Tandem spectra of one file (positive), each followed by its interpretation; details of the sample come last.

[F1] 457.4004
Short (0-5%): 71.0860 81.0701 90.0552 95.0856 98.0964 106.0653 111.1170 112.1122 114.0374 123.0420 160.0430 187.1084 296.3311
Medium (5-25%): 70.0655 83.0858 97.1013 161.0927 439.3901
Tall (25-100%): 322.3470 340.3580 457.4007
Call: Likely formula C26H52N2O4 ([M+H]+, ion C26H53N2O4+). Likely class: Carboxylic acids and derivatives. Confidence 0.99. RT 662 s.
Peak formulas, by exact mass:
- m/z 70.0655 C4H8N+
- m/z 71.0860 C5H11+
- m/z 81.0701 C6H9+
- m/z 83.0858 C6H11+
- m/z 90.0552 C3H8NO2+
- m/z 97.1013 C7H13+
- m/z 98.0964 C6H12N+
- m/z 161.0927 C6H13N2O3+
- m/z 187.1084 C8H15N2O3+
- m/z 322.3470 C22H44N+
- m/z 340.3580 C22H46NO+
- m/z 439.3901 C26H51N2O3+ (H2O lost)
- m/z 457.4007 C26H53N2O4+ precursor

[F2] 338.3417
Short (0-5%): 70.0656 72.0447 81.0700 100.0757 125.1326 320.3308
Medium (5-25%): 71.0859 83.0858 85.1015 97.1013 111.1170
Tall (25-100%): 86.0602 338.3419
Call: Likely formula C22H43NO ([M+H]+, ion C22H44NO+). Confidence 0.84. RT 665 s.
Peak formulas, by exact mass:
- m/z 70.0656 C4H8N+
- m/z 71.0859 C5H11+
- m/z 72.0447 C3H6NO+
- m/z 81.0700 C6H9+
- m/z 83.0858 C6H11+
- m/z 85.1015 C6H13+
- m/z 86.0602 C4H8NO+
- m/z 97.1013 C7H13+
- m/z 100.0757 C5H10NO+
- m/z 111.1170 C8H15+
- m/z 125.1326 C9H17+
- m/z 320.3308 C22H42N+ (H2O lost)
- m/z 338.3419 C22H44NO+ precursor

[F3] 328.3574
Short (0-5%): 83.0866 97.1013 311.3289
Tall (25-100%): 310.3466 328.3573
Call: Likely formula C21H45NO ([M+H]+, ion C21H46NO+). Confidence 0.93. RT 666 s.
Peak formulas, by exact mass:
- m/z 83.0866 C6H11+
- m/z 97.1013 C7H13+
- m/z 310.3466 C21H44N+ (H2O lost)
- m/z 328.3573 C21H46NO+ precursor

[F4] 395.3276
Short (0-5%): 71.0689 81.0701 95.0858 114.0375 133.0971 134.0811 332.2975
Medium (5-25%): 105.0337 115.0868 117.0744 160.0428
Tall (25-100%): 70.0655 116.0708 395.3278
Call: Likely formula C23H42N2O3 ([M+H]+, ion C23H43N2O3+). Likely class: Carboxylic acids and derivatives. Confidence 0.90. RT 668 s.
Peak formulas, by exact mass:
- m/z 70.0655 C4H8N+
- m/z 81.0701 C6H9+
- m/z 95.0858 C7H11+
- m/z 105.0337 C7H5O+
- m/z 115.0868 C5H11N2O+
- m/z 116.0708 C5H10NO2+
- m/z 133.0971 C5H13N2O2+
- m/z 395.3278 C23H43N2O3+ precursor

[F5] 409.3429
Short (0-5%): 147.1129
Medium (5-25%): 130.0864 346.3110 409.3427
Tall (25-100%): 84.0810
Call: Likely formula C24H44N2O3 ([M+H]+, ion C24H45N2O3+). Likely class: Carboxylic acids and derivatives. Confidence 0.99. RT 669 s.
Peak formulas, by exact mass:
- m/z 84.0810 C5H10N+
- m/z 130.0864 C6H12NO2+
- m/z 147.1129 C6H15N2O2+
- m/z 346.3110 C23H40NO+ (CH5NO2 lost)
- m/z 409.3427 C24H45N2O3+ precursor

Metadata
Species: Penicillium
Mass spectrometer: Q Exactive
Study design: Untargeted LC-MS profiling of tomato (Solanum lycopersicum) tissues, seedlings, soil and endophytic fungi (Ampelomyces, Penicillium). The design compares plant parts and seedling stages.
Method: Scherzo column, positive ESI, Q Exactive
Time: 24 h
Extract: methanol-water (1:1)
Material: fungal Mycelia
Data set: Tomato Endophyte Positive Mode
Accession: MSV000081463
